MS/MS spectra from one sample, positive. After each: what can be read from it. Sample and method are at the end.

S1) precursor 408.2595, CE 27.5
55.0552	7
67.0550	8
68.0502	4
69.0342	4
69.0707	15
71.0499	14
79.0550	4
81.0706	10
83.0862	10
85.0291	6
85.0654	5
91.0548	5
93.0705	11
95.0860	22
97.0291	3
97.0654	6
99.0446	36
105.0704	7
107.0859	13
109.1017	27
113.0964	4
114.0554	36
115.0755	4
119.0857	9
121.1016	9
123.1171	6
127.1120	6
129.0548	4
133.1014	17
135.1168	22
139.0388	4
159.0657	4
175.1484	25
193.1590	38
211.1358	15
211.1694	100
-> Composition C19H38NO8+; not identified further. (p = 1.00).
Fragment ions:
m/z 55.0552 C4H7+
m/z 67.0550 C5H7+
m/z 69.0707 C5H9+
m/z 71.0499 C4H7O+
m/z 81.0706 C6H9+
m/z 83.0862 C6H11+
m/z 85.0291 C4H5O2+
m/z 85.0654 C5H9O+
m/z 91.0548 C7H7+
m/z 93.0705 C7H9+
m/z 95.0860 C7H11+
m/z 97.0654 C6H9O+
m/z 99.0446 C5H7O2+
m/z 105.0704 C8H9+
m/z 107.0859 C8H11+
m/z 109.1017 C8H13+
m/z 119.0857 C9H11+
m/z 121.1016 C9H13+
m/z 123.1171 C9H15+
m/z 127.1120 C8H15O+
m/z 133.1014 C10H13+
m/z 135.1168 C10H15+
m/z 139.0388 C7H7O3+
m/z 175.1484 C13H19+
m/z 193.1590 C13H21O+
m/z 211.1358 C15H17N+•
m/z 211.1694 C13H23O2+

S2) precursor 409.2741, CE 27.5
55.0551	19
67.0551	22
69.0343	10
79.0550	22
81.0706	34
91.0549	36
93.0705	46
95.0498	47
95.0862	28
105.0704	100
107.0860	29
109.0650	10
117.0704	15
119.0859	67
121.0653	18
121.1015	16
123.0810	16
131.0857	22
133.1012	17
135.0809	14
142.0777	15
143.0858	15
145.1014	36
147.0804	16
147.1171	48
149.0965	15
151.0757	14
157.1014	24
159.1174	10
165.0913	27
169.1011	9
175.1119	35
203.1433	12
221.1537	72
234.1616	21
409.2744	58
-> Composition C27H37O3+; not identified further. (p = 0.99).
Fragment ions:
m/z 55.0551 C4H7+
m/z 67.0551 C5H7+
m/z 69.0343 C4H5O+
m/z 79.0550 C6H7+
m/z 81.0706 C6H9+
m/z 91.0549 C7H7+
m/z 93.0705 C7H9+
m/z 95.0498 C6H7O+
m/z 95.0862 C7H11+
m/z 105.0704 C8H9+
m/z 107.0860 C8H11+
m/z 109.0650 C7H9O+
m/z 117.0704 C9H9+
m/z 119.0859 C9H11+
m/z 121.0653 C8H9O+
m/z 121.1015 C9H13+
m/z 123.0810 C8H11O+
m/z 131.0857 C10H11+
m/z 133.1012 C10H13+
m/z 135.0809 C9H11O+
m/z 142.0777 C11H10+•
m/z 143.0858 C11H11+
m/z 145.1014 C11H13+
m/z 147.0804 C10H11O+
m/z 147.1171 C11H15+
m/z 149.0965 C10H13O+
m/z 151.0757 C9H11O2+
m/z 157.1014 C12H13+
m/z 159.1174 C12H15+
m/z 165.0913 C10H13O2+
m/z 169.1011 C13H13+
m/z 175.1119 C12H15O+
m/z 203.1433 C14H19O+
m/z 221.1537 C14H21O2+
m/z 234.1616 C15H22O2+•
m/z 409.2744 precursor

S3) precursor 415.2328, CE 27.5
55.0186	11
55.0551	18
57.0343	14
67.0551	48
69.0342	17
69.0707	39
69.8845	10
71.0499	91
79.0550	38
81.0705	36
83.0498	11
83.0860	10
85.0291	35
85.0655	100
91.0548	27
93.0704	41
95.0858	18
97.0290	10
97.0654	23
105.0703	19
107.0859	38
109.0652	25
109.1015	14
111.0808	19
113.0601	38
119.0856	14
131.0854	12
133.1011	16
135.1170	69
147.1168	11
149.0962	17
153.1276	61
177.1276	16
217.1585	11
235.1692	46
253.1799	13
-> Composition C21H35O8+; not identified further. (p = 0.91).
Fragment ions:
m/z 55.0186 C3H3O+
m/z 55.0551 C4H7+
m/z 57.0343 C3H5O+
m/z 67.0551 C5H7+
m/z 69.0342 C4H5O+
m/z 69.0707 C5H9+
m/z 71.0499 C4H7O+
m/z 79.0550 C6H7+
m/z 81.0705 C6H9+
m/z 83.0498 C5H7O+
m/z 83.0860 C6H11+
m/z 85.0291 C4H5O2+
m/z 85.0655 C5H9O+
m/z 91.0548 C7H7+
m/z 93.0704 C7H9+
m/z 95.0858 C7H11+
m/z 97.0290 C5H5O2+
m/z 97.0654 C6H9O+
m/z 105.0703 C8H9+
m/z 107.0859 C8H11+
m/z 109.0652 C7H9O+
m/z 109.1015 C8H13+
m/z 111.0808 C7H11O+
m/z 113.0601 C6H9O2+
m/z 119.0856 C9H11+
m/z 131.0854 C10H11+
m/z 133.1011 C10H13+
m/z 135.1170 C10H15+
m/z 147.1168 C11H15+
m/z 149.0962 C10H13O+
m/z 153.1276 C10H17O+
m/z 177.1276 C12H17O+
m/z 217.1585 C15H21O+
m/z 235.1692 C15H23O2+
m/z 253.1799 C15H25O3+

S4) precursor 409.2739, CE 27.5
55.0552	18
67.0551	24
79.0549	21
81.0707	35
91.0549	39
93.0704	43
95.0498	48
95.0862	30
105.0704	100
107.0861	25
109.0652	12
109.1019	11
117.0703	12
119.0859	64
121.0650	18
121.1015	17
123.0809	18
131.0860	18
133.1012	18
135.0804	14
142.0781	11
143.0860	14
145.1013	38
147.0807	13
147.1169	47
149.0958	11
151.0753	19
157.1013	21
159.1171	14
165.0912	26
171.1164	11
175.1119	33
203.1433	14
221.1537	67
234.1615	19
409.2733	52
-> Composition C27H37O3+; not identified further. (p = 0.99).
Fragment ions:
m/z 55.0552 C4H7+
m/z 67.0551 C5H7+
m/z 79.0549 C6H7+
m/z 81.0707 C6H9+
m/z 91.0549 C7H7+
m/z 93.0704 C7H9+
m/z 95.0498 C6H7O+
m/z 95.0862 C7H11+
m/z 105.0704 C8H9+
m/z 107.0861 C8H11+
m/z 109.0652 C7H9O+
m/z 109.1019 C8H13+
m/z 117.0703 C9H9+
m/z 119.0859 C9H11+
m/z 121.0650 C8H9O+
m/z 121.1015 C9H13+
m/z 123.0809 C8H11O+
m/z 131.0860 C10H11+
m/z 133.1012 C10H13+
m/z 135.0804 C9H11O+
m/z 142.0781 C11H10+•
m/z 143.0860 C11H11+
m/z 145.1013 C11H13+
m/z 147.0807 C10H11O+
m/z 147.1169 C11H15+
m/z 149.0958 C10H13O+
m/z 151.0753 C9H11O2+
m/z 157.1013 C12H13+
m/z 159.1171 C12H15+
m/z 165.0912 C10H13O2+
m/z 171.1164 C13H15+
m/z 175.1119 C12H15O+
m/z 203.1433 C14H19O+
m/z 221.1537 C14H21O2+
m/z 234.1615 C15H22O2+•
m/z 409.2733 precursor

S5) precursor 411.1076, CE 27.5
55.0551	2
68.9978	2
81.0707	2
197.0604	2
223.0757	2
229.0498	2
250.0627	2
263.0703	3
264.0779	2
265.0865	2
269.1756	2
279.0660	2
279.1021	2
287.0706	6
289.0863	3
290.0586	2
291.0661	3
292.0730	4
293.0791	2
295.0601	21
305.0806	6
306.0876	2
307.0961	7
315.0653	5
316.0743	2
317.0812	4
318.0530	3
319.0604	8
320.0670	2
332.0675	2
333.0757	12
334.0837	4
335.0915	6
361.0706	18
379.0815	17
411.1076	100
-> C22H19O8+; most likely C22H18O8 as [M+H]+. No structure assigned. (p = 0.84).
Fragment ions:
m/z 55.0551 C4H7+
m/z 68.9978 C3HO2+
m/z 81.0707 C6H9+
m/z 197.0604 C13H9O2+
m/z 223.0757 C15H11O2+
m/z 229.0498 C13H9O4+
m/z 263.0703 C17H11O3+
m/z 265.0865 C17H13O3+
m/z 279.0660 C17H11O4+
m/z 279.1021 C18H15O3+
m/z 287.0706 C19H11O3+
m/z 289.0863 C19H13O3+
m/z 290.0586 C18H10O4+•
m/z 291.0661 C18H11O4+
m/z 292.0730 C18H12O4+•
m/z 295.0601 C17H11O5+
m/z 305.0806 C19H13O4+
m/z 307.0961 C19H15O4+
m/z 315.0653 C20H11O4+ (C2H8O4 lost)
m/z 317.0812 C20H13O4+ (C2H6O4 lost)
m/z 318.0530 C19H10O5+•
m/z 319.0604 C19H11O5+ (C3H8O3 lost)
m/z 333.0757 C20H13O5+ (C2H6O3 lost)
m/z 334.0837 C20H14O5+•
m/z 335.0915 C20H15O5+ (C2H4O3 lost)
m/z 361.0706 C21H13O6+ (CH6O2 lost)
m/z 379.0815 C21H15O7+ (CH4O lost)
m/z 411.1076 precursor

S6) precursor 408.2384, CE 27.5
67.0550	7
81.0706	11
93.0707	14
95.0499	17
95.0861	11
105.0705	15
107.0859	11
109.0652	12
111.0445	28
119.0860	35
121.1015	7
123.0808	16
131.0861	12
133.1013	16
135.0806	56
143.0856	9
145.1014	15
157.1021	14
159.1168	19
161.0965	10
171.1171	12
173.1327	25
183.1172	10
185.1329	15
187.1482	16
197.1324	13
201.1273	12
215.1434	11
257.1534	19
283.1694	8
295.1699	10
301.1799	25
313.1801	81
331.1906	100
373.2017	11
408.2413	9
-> C22H34NO6+; most likely C22H30O6 as [M+NH4]+. No structure assigned. (p = 0.99).
Fragment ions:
m/z 67.0550 C5H7+
m/z 81.0706 C6H9+
m/z 93.0707 C7H9+
m/z 95.0499 C6H7O+
m/z 95.0861 C7H11+
m/z 105.0705 C8H9+
m/z 107.0859 C8H11+
m/z 109.0652 C7H9O+
m/z 111.0445 C6H7O2+
m/z 119.0860 C9H11+
m/z 121.1015 C9H13+
m/z 123.0808 C8H11O+
m/z 131.0861 C10H11+
m/z 133.1013 C10H13+
m/z 135.0806 C9H11O+
m/z 143.0856 C11H11+
m/z 145.1014 C11H13+
m/z 157.1021 C12H13+
m/z 159.1168 C12H15+
m/z 161.0965 C11H13O+
m/z 171.1171 C13H15+
m/z 173.1327 C13H17+
m/z 183.1172 C14H15+
m/z 185.1329 C14H17+
m/z 187.1482 C14H19+
m/z 197.1324 C15H17+
m/z 201.1273 C14H17O+
m/z 215.1434 C15H19O+
m/z 257.1534 C17H21O2+
m/z 283.1694 C19H23O2+
m/z 295.1699 C20H23O2+
m/z 301.1799 C19H25O3+
m/z 313.1801 C20H25O3+ (C2H9NO3 lost)
m/z 331.1906 C20H27O4+ (C2H7NO2 lost)
m/z 373.2017 C22H29O5+ (H2O + NH3 lost)
m/z 408.2413 precursor

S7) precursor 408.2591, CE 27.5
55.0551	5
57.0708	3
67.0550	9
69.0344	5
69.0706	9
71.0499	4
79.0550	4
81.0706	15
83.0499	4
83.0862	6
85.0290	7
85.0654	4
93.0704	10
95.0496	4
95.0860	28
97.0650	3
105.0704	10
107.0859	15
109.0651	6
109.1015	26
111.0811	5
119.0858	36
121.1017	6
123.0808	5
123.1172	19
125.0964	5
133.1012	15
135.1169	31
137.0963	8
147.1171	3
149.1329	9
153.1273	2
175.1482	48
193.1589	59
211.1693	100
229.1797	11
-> Level 3: related to the [M+NH4]+ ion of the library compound, CC(=O)CCC1=C(C)C(OC2OC(CO)C(O)C(O)C2O)C(O)CC1(C)C, with +H2 (+2.0157 Da). Likely C19H34O8, observed as [M+NH4]+. The formula is firmer than the structure.
Fragment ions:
m/z 55.0551 C4H7+
m/z 57.0708 C4H9+
m/z 67.0550 C5H7+
m/z 69.0344 C4H5O+
m/z 69.0706 C5H9+
m/z 71.0499 C4H7O+
m/z 79.0550 C6H7+
m/z 81.0706 C6H9+
m/z 83.0499 C5H7O+
m/z 83.0862 C6H11+
m/z 85.0290 C4H5O2+
m/z 85.0654 C5H9O+
m/z 93.0704 C7H9+
m/z 95.0496 C6H7O+
m/z 95.0860 C7H11+
m/z 97.0650 C6H9O+
m/z 105.0704 C8H9+
m/z 107.0859 C8H11+
m/z 109.0651 C7H9O+
m/z 109.1015 C8H13+
m/z 111.0811 C7H11O+
m/z 119.0858 C9H11+
m/z 121.1017 C9H13+
m/z 123.0808 C8H11O+
m/z 123.1172 C9H15+
m/z 125.0964 C8H13O+
m/z 133.1012 C10H13+
m/z 135.1169 C10H15+
m/z 137.0963 C9H13O+
m/z 147.1171 C11H15+
m/z 149.1329 C11H17+
m/z 153.1273 C10H17O+
m/z 175.1482 C13H19+
m/z 193.1589 C13H21O+
m/z 211.1693 C13H23O2+
m/z 229.1797 C13H25O3+

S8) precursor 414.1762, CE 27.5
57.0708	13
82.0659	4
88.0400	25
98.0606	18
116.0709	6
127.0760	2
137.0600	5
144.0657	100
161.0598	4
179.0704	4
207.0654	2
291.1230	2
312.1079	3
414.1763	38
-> Composition C19H28NO9+; not identified further. Class: Carboxylic acids and derivatives. (p = 0.94).
Fragment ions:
m/z 57.0708 C4H9+
m/z 82.0659 C5H8N+
m/z 88.0400 C3H6NO2+
m/z 98.0606 C5H8NO+
m/z 116.0709 C5H10NO2+
m/z 137.0600 C8H9O2+
m/z 144.0657 C6H10NO3+
m/z 161.0598 C10H9O2+
m/z 179.0704 C10H11O3+
m/z 414.1763 precursor

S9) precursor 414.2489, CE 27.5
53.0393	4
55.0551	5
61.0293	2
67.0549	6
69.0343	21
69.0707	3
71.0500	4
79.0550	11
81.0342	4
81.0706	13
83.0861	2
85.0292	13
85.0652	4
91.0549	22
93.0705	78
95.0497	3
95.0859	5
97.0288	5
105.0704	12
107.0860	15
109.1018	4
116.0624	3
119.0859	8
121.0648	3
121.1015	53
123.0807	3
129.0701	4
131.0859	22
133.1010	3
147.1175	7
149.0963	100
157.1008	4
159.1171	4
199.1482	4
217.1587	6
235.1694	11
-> C21H36NO7+; most likely C21H32O7 as [M+NH4]+. No structure assigned. (p = 0.97).
Fragment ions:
m/z 53.0393 C4H5+
m/z 55.0551 C4H7+
m/z 67.0549 C5H7+
m/z 69.0343 C4H5O+
m/z 79.0550 C6H7+
m/z 81.0342 C5H5O+
m/z 81.0706 C6H9+
m/z 85.0292 C4H5O2+
m/z 91.0549 C7H7+
m/z 93.0705 C7H9+
m/z 95.0859 C7H11+
m/z 97.0288 C5H5O2+
m/z 105.0704 C8H9+
m/z 107.0860 C8H11+
m/z 109.1018 C8H13+
m/z 119.0859 C9H11+
m/z 121.1015 C9H13+
m/z 131.0859 C10H11+
m/z 147.1175 C11H15+
m/z 149.0963 C10H13O+
m/z 199.1482 C15H19+
m/z 217.1587 C15H21O+
m/z 235.1694 C15H23O2+

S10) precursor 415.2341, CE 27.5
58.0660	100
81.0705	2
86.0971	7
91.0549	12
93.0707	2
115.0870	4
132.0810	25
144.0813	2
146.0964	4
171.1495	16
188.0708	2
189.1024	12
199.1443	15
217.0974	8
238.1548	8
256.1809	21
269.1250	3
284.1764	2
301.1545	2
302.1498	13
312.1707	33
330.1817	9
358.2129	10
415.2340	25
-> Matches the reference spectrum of Tentoxin. Formula C22H30N4O4, ion [M+H]+, structure CC(C)CC1NC(=O)C(C)N(C)C(=O)CNC(=O)C(=Cc2ccccc2)N(C)C1=O. A positional isomer or stereoisomer could give the same spectrum. (Organic acids and derivatives > Carboxylic acids and derivatives).
Fragment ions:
m/z 58.0660 C3H8N+
m/z 86.0971 C5H12N+
m/z 91.0549 C7H7+
m/z 115.0870 C5H11N2O+
m/z 132.0810 C9H10N+
m/z 146.0964 C10H12N+
m/z 171.1495 C9H19N2O+
m/z 188.0708 C11H10NO2+
m/z 189.1024 C11H13N2O+
m/z 199.1443 C10H19N2O2+
m/z 217.0974 C12H13N2O2+
m/z 238.1548 C12H20N3O2+
m/z 256.1809 C16H22N3+
m/z 284.1764 C17H22N3O+
m/z 301.1545 C17H21N2O3+
m/z 302.1498 C16H20N3O3+
m/z 312.1707 C18H22N3O2+
m/z 330.1817 C18H24N3O3+ (C4H7NO lost)
m/z 358.2129 C20H28N3O3+ (C2H3NO lost)
m/z 415.2340 precursor

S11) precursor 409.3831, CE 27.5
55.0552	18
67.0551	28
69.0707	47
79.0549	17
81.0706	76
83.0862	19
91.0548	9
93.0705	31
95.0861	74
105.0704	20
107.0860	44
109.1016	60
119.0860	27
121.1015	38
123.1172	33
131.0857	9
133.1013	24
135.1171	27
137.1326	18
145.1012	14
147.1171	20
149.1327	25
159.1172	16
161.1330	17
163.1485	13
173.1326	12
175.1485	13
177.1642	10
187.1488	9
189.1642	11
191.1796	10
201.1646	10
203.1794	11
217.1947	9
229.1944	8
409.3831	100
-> Composition C30H49+; not identified further. (p = 1.00).
Fragment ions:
m/z 55.0552 C4H7+
m/z 67.0551 C5H7+
m/z 69.0707 C5H9+
m/z 79.0549 C6H7+
m/z 81.0706 C6H9+
m/z 83.0862 C6H11+
m/z 91.0548 C7H7+
m/z 93.0705 C7H9+
m/z 95.0861 C7H11+
m/z 105.0704 C8H9+
m/z 107.0860 C8H11+
m/z 109.1016 C8H13+
m/z 119.0860 C9H11+
m/z 121.1015 C9H13+
m/z 123.1172 C9H15+
m/z 131.0857 C10H11+
m/z 133.1013 C10H13+
m/z 135.1171 C10H15+
m/z 137.1326 C10H17+
m/z 145.1012 C11H13+
m/z 147.1171 C11H15+
m/z 149.1327 C11H17+
m/z 159.1172 C12H15+
m/z 161.1330 C12H17+
m/z 163.1485 C12H19+
m/z 173.1326 C13H17+
m/z 175.1485 C13H19+
m/z 177.1642 C13H21+
m/z 187.1488 C14H19+
m/z 189.1642 C14H21+
m/z 191.1796 C14H23+
m/z 201.1646 C15H21+
m/z 203.1794 C15H23+
m/z 217.1947 C16H25+
m/z 409.3831 precursor

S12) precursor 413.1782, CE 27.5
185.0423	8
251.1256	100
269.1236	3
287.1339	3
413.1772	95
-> C18H30NaO9+; most likely C18H30O9 as [M+Na]+. No structure assigned. Class: Fatty Acyls. (p = 0.99).
Fragment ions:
m/z 185.0423 C6H10NaO5+
m/z 251.1256 C12H20NaO4+
m/z 413.1772 precursor

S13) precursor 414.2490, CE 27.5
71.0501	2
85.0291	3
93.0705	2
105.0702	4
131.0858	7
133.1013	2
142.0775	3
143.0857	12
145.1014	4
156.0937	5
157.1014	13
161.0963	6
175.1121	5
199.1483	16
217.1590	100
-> C21H36NO7+; most likely C21H32O7 as [M+NH4]+. No structure assigned. (p = 0.98).
Fragment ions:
m/z 131.0858 C10H11+
m/z 143.0857 C11H11+
m/z 145.1014 C11H13+
m/z 157.1014 C12H13+
m/z 161.0963 C11H13O+
m/z 175.1121 C12H15O+
m/z 199.1483 C15H19+
m/z 217.1590 C15H21O+

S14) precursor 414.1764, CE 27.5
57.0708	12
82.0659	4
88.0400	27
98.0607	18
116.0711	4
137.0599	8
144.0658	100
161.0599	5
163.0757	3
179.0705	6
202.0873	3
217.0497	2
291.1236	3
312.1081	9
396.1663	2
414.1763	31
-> Composition C19H28NO9+; not identified further. Class: Carboxylic acids and derivatives. (p = 0.94).
Fragment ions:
m/z 57.0708 C4H9+
m/z 82.0659 C5H8N+
m/z 88.0400 C3H6NO2+
m/z 98.0607 C5H8NO+
m/z 116.0711 C5H10NO2+
m/z 137.0599 C8H9O2+
m/z 144.0658 C6H10NO3+
m/z 161.0599 C10H9O2+
m/z 179.0705 C10H11O3+
m/z 312.1081 C14H18NO7+
m/z 414.1763 precursor

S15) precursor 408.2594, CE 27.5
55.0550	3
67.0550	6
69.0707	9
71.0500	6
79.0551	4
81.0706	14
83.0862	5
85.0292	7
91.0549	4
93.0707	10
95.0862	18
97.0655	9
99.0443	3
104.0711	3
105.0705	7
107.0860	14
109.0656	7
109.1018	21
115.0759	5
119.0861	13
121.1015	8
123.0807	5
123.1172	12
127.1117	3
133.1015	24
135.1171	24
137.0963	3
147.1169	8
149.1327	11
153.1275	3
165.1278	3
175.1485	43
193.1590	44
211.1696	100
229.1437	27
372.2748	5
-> Level 3: related to the [M+NH4]+ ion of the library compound, CC(=O)CCC1=C(C)C(OC2OC(CO)C(O)C(O)C2O)C(O)CC1(C)C, with +H2 (+2.0157 Da). That gives C19H34O8 ([M+NH4]+). Treat the relationship as a lead only.
Fragment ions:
m/z 55.0550 C4H7+
m/z 67.0550 C5H7+
m/z 69.0707 C5H9+
m/z 71.0500 C4H7O+
m/z 79.0551 C6H7+
m/z 81.0706 C6H9+
m/z 83.0862 C6H11+
m/z 85.0292 C4H5O2+
m/z 91.0549 C7H7+
m/z 93.0707 C7H9+
m/z 95.0862 C7H11+
m/z 97.0655 C6H9O+
m/z 99.0443 C5H7O2+
m/z 105.0705 C8H9+
m/z 107.0860 C8H11+
m/z 109.0656 C7H9O+
m/z 109.1018 C8H13+
m/z 119.0861 C9H11+
m/z 121.1015 C9H13+
m/z 123.0807 C8H11O+
m/z 123.1172 C9H15+
m/z 133.1015 C10H13+
m/z 135.1171 C10H15+
m/z 137.0963 C9H13O+
m/z 147.1169 C11H15+
m/z 149.1327 C11H17+
m/z 153.1275 C10H17O+
m/z 175.1485 C13H19+
m/z 193.1590 C13H21O+
m/z 211.1696 C13H23O2+

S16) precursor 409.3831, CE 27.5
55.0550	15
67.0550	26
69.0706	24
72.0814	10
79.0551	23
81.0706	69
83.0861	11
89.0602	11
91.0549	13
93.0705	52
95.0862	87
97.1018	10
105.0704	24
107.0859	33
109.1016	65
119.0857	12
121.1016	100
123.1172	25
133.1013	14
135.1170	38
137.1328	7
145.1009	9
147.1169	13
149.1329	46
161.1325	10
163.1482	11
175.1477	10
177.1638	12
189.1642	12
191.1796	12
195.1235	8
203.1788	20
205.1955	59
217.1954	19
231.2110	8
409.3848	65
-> Composition C30H49+; not identified further. (p = 1.00).
Fragment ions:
m/z 55.0550 C4H7+
m/z 67.0550 C5H7+
m/z 69.0706 C5H9+
m/z 79.0551 C6H7+
m/z 81.0706 C6H9+
m/z 83.0861 C6H11+
m/z 91.0549 C7H7+
m/z 93.0705 C7H9+
m/z 95.0862 C7H11+
m/z 97.1018 C7H13+
m/z 105.0704 C8H9+
m/z 107.0859 C8H11+
m/z 109.1016 C8H13+
m/z 119.0857 C9H11+
m/z 121.1016 C9H13+
m/z 123.1172 C9H15+
m/z 133.1013 C10H13+
m/z 135.1170 C10H15+
m/z 137.1328 C10H17+
m/z 145.1009 C11H13+
m/z 147.1169 C11H15+
m/z 149.1329 C11H17+
m/z 161.1325 C12H17+
m/z 163.1482 C12H19+
m/z 175.1477 C13H19+
m/z 177.1638 C13H21+
m/z 189.1642 C14H21+
m/z 191.1796 C14H23+
m/z 205.1955 C15H25+
m/z 217.1954 C16H25+
m/z 231.2110 C17H27+
m/z 409.3848 precursor

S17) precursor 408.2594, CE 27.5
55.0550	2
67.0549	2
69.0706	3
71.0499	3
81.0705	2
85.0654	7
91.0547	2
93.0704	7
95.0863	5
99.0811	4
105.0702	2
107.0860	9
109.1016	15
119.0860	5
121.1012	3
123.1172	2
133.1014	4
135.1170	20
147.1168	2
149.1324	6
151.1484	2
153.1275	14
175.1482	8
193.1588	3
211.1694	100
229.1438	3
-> C19H38NO8+; most likely C19H34O8 as [M+NH4]+. No structure assigned. (p = 0.98).
Fragment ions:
m/z 85.0654 C5H9O+
m/z 93.0704 C7H9+
m/z 95.0863 C7H11+
m/z 99.0811 C6H11O+
m/z 107.0860 C8H11+
m/z 109.1016 C8H13+
m/z 119.0860 C9H11+
m/z 133.1014 C10H13+
m/z 135.1170 C10H15+
m/z 149.1324 C11H17+
m/z 153.1275 C10H17O+
m/z 175.1482 C13H19+
m/z 211.1694 C13H23O2+

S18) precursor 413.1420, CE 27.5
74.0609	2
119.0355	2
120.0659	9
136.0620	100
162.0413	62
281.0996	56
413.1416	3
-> [M+H]+, C15H20N6O8, CC(O)C(NC(=O)Nc1ncnc2c1ncn2C1OC(CO)C(O)C1O)C(=O)O, N6-Threonylcarbamoyladenosine [level 2]. Compound class: Nucleosides, nucleotides, and analogues > Purine nucleosides.
Fragment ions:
m/z 74.0609 C3H8NO+
m/z 119.0355 C5H3N4+
m/z 120.0659 C4H10NO3+
m/z 136.0620 C5H6N5+ protonated adenine
m/z 162.0413 C6H4N5O+
m/z 281.0996 C10H13N6O4+
m/z 413.1416 precursor

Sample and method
Source given for the study: Biancaea decapetala
MS platform: Q Exactive
Data set: Reference metabolome of Biancaea decapetala, several tissues, redundant spectra removed
